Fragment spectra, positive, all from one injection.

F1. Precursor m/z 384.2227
- faint: 147.065 [C6H11O4+]
- moderate: 87.044 [C4H7O2+]; 89.060 [C4H9O2+]; 103.075 [C5H11O2+]; 117.091 [C6H13O2+]; 133.086 [C6H13O3+]
- intense: 59.050 [C3H7O+]; 103.039 [C4H7O3+]; 131.070 [C6H11O3+]
Assignment: Ion C16H34NO9+, likely [M+NH4]+ of C16H30O9; structure open. Likely class: Carboxylic acids and derivatives. Observed at 169 s.
Ranked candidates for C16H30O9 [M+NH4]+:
- CCOC(=O)COCCOCCOCCOCCOCC(=O)OCC 0.49
- CC(C)(C)OC(=O)COCCOCCOCCOCCOCC(=O)O 0.12
- CC(C)(C)OOC(=O)COCCOCCOCC(=O)OOC(C)(C)C 0.06
- other 0.33

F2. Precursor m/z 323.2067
- faint: 57.034 [C3H5O+]; 60.053; 87.044
- moderate: 103.075; 115.075 [C6H11O2+]; 117.091 [C6H13O2+]
- intense: 59.050 [C3H7O+]; 131.070 [C6H11O3+]
Assignment: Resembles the [M+H]+ spectrum of PPG (5) (CC(O)COC(C)COC(C)COC(C)COC(C)CO, m/z 309.2272); the precursor differs by +O -H2. Likely C15H30O7, observed as [M+H]+. Suggests CH2 oxidized to a carbonyl. The link is tentative. Observed at 171 s.

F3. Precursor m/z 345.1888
- faint: 74.097; 80.948; 90.977; 231.060; 283.122; 291.331
- moderate: 274.171
- intense: 273.168 [C12H26NaO5+]; 345.189 [C15H30NaO7+ precursor]
Assignment: Ion C15H30NaO7+, likely [M+Na]+ of C15H30O7; structure open. Likely class: Organooxygen compounds. This ion alone may not settle the call. Observed at 174 s.

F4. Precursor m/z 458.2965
- faint: 52.035; 53.965; 54.941
- moderate: 87.044 [C4H7O2+]; 103.075 [C5H11O2+]; 105.930; 117.055 [C5H9O3+]; 117.091 [C6H13O2+]; 131.070 [C6H11O3+]; 133.086 [C6H13O3+]; 147.826; 180.113; 184.887; 209.102 [C8H17O6+]; 211.872; 279.145; 375.260
- intense: 59.050 [C3H7O+]; 89.060 [C4H9O2+]; 103.039 [C4H7O3+]
Assignment: Ion C20H44NO10+, likely [M+NH4]+ of C20H40O10; structure open. Likely class: Carboxylic acids and derivatives. Observed at 176 s.
Ranked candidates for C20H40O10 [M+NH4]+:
- COC(=O)COCCOCCOCCOCCOCCOCCOCCOC(C)C 0.18
- CC(C)(C)OC(=O)COCCOCCOCCOCCOCCOCCOCCO 0.03
- COCCOCCOCCOCCOCCOCCOCCOCC(=O)OC(C)C (in silico) 0.03
- other 0.76

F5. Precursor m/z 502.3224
- faint: 66.886; 72.031; 73.029 [C3H5O2+]; 87.917
- moderate: 87.044 [C4H7O2+]; 103.076 [C5H11O2+]; 117.055 [C5H9O3+]; 131.070 [C6H11O3+]; 133.086 [C6H13O3+]; 147.065 [C6H11O4+]; 169.868; 206.954; 276.715; 456.400; 493.687
- intense: 59.050 [C3H7O+]; 89.060 [C4H9O2+]; 103.039 [C4H7O3+]; 117.091 [C6H13O2+]
Assignment: Ion C22H48NO11+, likely [M+NH4]+ of C22H44O11; structure open. Likely class: Carboxylic acids and derivatives. Observed at 180 s.
Ranked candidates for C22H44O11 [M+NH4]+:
- CC(C)(C)OC(=O)COCCOCCOCCOCCOCCOCCOCCOCCO 0.17
- COCCOCCOCCOCCOCCOCCOCCOCCOCC(=O)OC(C)C (in silico) 0.04
- other 0.79

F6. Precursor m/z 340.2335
- faint: 117.091 [C6H13O2+]
- moderate: 103.075 [C5H11O2+]; 132.074; 323.207 [C15H31O7+]
- intense: 59.050 [C3H7O+]; 131.070 [C6H11O3+]
Assignment: Ion C15H34NO7+, likely [M+NH4]+ of C15H30O7; structure open. Likely class: Organooxygen compounds. Observed at 181 s.
Ranked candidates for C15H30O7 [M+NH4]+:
- CC(O)COC(C)COC(C)COC(C)COC(C)C(=O)O (in silico) 0.17
- other 0.83

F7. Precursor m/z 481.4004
- faint: 141.147
- moderate: 81.070 [C6H9+]; 84.081 [C5H10N+ tetrahydropyridinium (piperidine type)]; 89.060; 123.117 [C9H15+]; 342.264 [C19H36NO4+ (*OC(=O)CCCCCCCCC(=O)OC1CC(C)(C)NC(C)(C)C1)]
- intense: 58.066 [C3H8N+]; 140.143 [C9H18N+ (*C1CC(C)(C)NC(C)(C)C1)]; 481.400 [C28H53N2O4+ precursor]
Assignment: Level 2: Bis(2,2,6,6-tetramethyl-4-piperidyl)sebacate | C28H52N2O4 | [M+H]+ | CC1(C)CC(OC(=O)CCCCCCCCC(=O)OC2CC(C)(C)NC(C)(C)C2)CC(C)(C)N1. Belongs to Lipids and lipid-like molecules / Fatty Acyls. Observed at 186 s.

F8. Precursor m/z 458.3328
- faint: 211.864; 321.120; 354.847
- moderate: 57.034 [C3H5O+]; 75.044 [C3H7O2+]; 89.060 [C4H9O2+]; 99.081 [C6H11O+]; 115.075 [C6H11O2+]; 117.091 [C6H13O2+]; 175.133 [C9H19O3+]; 191.128 [C9H19O4+]; 391.289; 395.288
- intense: 59.050 [C3H7O+]; 133.086 [C6H13O3+]
Assignment: Ion C21H48NO9+, likely [M+NH4]+ of C21H44O9; structure open. Likely class: Organooxygen compounds. Observed at 186 s.
Ranked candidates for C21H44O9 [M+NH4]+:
- CC(CO)OCC(C)OCC(C)OCC(C)OCC(C)OCCOCCOCCO (in silico) 0.16
- CC(CO)OCC(C)OCC(C)OCC(C)OCC(C)OCC(C)OCC(O)CO 0.06
- other 0.78

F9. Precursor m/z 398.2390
- faint: 91.892
- moderate: 60.053; 89.060 [C4H9O2+]; 103.075 [C5H11O2+]; 117.055 [C5H9O3+]; 117.091 [C6H13O2+]; 132.074; 189.112 [C9H17O4+]
- intense: 59.050 [C3H7O+]; 131.070 [C6H11O3+]
Assignment: Ion C17H36NO9+, likely [M+NH4]+ of C17H32O9; structure open. Likely class: Carboxylic acids and derivatives. Observed at 187 s.

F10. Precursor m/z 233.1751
- faint: 105.967; 117.096; 204.016; 217.143 [C11H21O4+]
- moderate: 58.037; 81.034 [C5H5O+]; 81.070 [C6H9+]; 81.966; 91.892; 95.086 [C7H11+]; 96.922; 97.065 [C6H9O+]; 99.044 [C5H7O2+]; 99.080 [C6H11O+]; 101.060 [C5H9O2+]; 108.044; 111.044 [C6H7O2+]; 125.096 [C8H13O+]; 138.055; 155.070; 173.071; 187.061; 188.071; 199.096; 215.082; 217.098; 223.752
- intense: 57.034 [C3H5O+]; 59.050 [C3H7O+]; 73.029 [C3H5O2+]; 173.081; 188.092; 217.107
Assignment: Composition C12H25O4+; not identified further. Observed at 188 s.

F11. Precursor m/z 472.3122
- faint: 91.892; 133.086 [C6H13O3+]
- moderate: 57.034 [C3H5O+]; 89.060 [C4H9O2+]; 101.060 [C5H9O2+]; 103.039 [C4H7O3+]; 103.075 [C5H11O2+]; 117.055 [C5H9O3+]; 117.091 [C6H13O2+]; 131.070 [C6H11O3+]; 147.065 [C6H11O4+]; 175.133 [C9H19O3+]
- intense: 59.050 [C3H7O+]
Assignment: Ion C21H46NO10+, likely [M+NH4]+ of C21H42O10; structure open. Likely class: Carboxylic acids and derivatives. Observed at 190 s.
Ranked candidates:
- CCCCOCCOCCOCCOCCOCCOCCOCCOCC(=O)OC as [M+NH4]+ 0.23
- COCCOCCOCCOCCOCCOCCOCCOCC(=O)OC(C)(C)C as [M+NH4]+ 0.13
- COCCOCCOCCOCCOCCOCCOCCOCCOCCOCCN as [M+H]+ 0.06
- other 0.58

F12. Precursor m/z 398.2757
- moderate: 103.075 [C5H11O2+]; 117.091 [C6H13O2+]; 132.074
- intense: 59.050 [C3H7O+]; 131.070 [C6H11O3+]
Assignment: Ion C18H40NO8+, likely [M+NH4]+ of C18H36O8; structure open. Likely class: Organooxygen compounds. Observed at 193 s.
Ranked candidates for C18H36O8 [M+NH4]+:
- CC(O)COC(C)COC(C)COC(C)COC(C)COC(C)C(=O)O (in silico) 0.20
- CC(O)COC(C)COC(C)COC(C)C(=O)OC(C)COC(C)CO 0.03
- other 0.77

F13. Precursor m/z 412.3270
- faint: 87.044 [C4H7O2+]; 115.076 [C6H11O2+]; 131.070 [C6H11O3+]; 355.046
- moderate: 57.034 [C3H5O+]; 89.060 [C4H9O2+]; 103.039 [C4H7O3+]; 175.133 [C9H19O3+]; 367.268 [C18H39O7+]
- intense: 59.050 [C3H7O+]; 117.091 [C6H13O2+]
Assignment: Ion C20H46NO7+, likely [M+NH4]+ of C20H42O7; structure open. Likely class: Organooxygen compounds. Observed at 194 s.
Ranked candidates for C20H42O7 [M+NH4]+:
- CCOC(C)COC(C)COC(C)COC(C)COC(C)COC(C)CO 0.46
- CCOCC(C)OCC(C)OCC(C)OCC(C)OCC(C)OCC(C)O 0.27
- other 0.27

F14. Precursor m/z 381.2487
- faint: 157.123 [C9H17O2+]
- moderate: 57.034 [C3H5O+]; 97.065 [C6H9O+]; 103.039 [C4H7O3+]; 103.075 [C5H11O2+]; 117.091 [C6H13O2+]
- intense: 59.050 [C3H7O+]; 115.075 [C6H11O2+]; 131.070 [C6H11O3+]
Assignment: Ion C18H37O8+, likely [M+H]+ of C18H36O8; structure open. Likely class: Organooxygen compounds. Observed at 196 s.
Ranked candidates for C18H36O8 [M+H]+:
- CC(O)COC(C)COC(C)COC(C)COC(C)COC(C)C(=O)O (in silico) 0.18
- CC(O)COC(C)COC(C)COC(C)C(=O)OC(C)COC(C)CO 0.05
- CC(O)COC(C)COC(C)COC(C)COC(C)COCCC(=O)O 0.03
- other 0.74

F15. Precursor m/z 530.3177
- faint: 89.060 [C4H9O2+]; 117.091 [C6H13O2+]; 132.074; 189.113 [C9H17O4+]
- moderate: 103.039 [C4H7O3+]; 103.075 [C5H11O2+]; 117.055 [C5H9O3+]
- intense: 59.050 [C3H7O+]; 131.070 [C6H11O3+]
Assignment: Ion C23H48NO12+, likely [M+NH4]+ of C23H44O12; structure open. Likely class: Carboxylic acids and derivatives. Observed at 198 s.

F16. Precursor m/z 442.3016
- faint: 175.097 [C8H15O4+]
- moderate: 77.060 [C3H9O2+]; 89.060 [C4H9O2+]; 117.091 [C6H13O2+]; 118.058; 131.070 [C6H11O3+]
- intense: 59.050 [C3H7O+]; 117.055 [C5H9O3+]
Assignment: Ion C20H44NO9+, likely [M+NH4]+ of C20H40O9; structure open. Observed at 200 s.

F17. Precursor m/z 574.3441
- faint: 117.091 [C6H13O2+]; 147.066 [C6H11O4+]
- moderate: 89.060 [C4H9O2+]; 103.039 [C4H7O3+]; 103.076 [C5H11O2+]; 117.055 [C5H9O3+]; 132.074; 133.086 [C6H13O3+]
- intense: 59.050 [C3H7O+]; 131.070 [C6H11O3+]
Assignment: Ion C25H52NO13+, likely [M+NH4]+ of C25H48O13; structure open. Likely class: Carboxylic acids and derivatives. Observed at 200 s.

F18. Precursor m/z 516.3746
- faint: 115.075 [C6H11O2+]
- moderate: 57.034 [C3H5O+]; 73.029 [C3H5O2+]; 75.044 [C3H7O2+]; 87.044 [C4H7O2+]; 175.133 [C9H19O3+]; 177.113 [C8H17O4+]
- intense: 59.050 [C3H7O+]; 89.060 [C4H9O2+]; 117.091 [C6H13O2+]; 133.086 [C6H13O3+]
Assignment: Ion C24H54NO10+, likely [M+NH4]+ of C24H50O10; structure open. Likely class: Organooxygen compounds. Observed at 201 s.
Ranked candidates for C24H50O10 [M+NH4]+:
- CC(CO)OCC(C)OCC(C)OCC(C)OCC(C)OCC(C)OCCOCCOCCO (in silico) 0.10
- CC(O)COC(C)COC(C)COC(C)COC(C)COC(C)COC(C)COC(CO)CO (in silico) 0.05
- other 0.85

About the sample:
Sample origin: Homo sapiens
MS platform: Q Exactive
This injection: material: human milk
Accession: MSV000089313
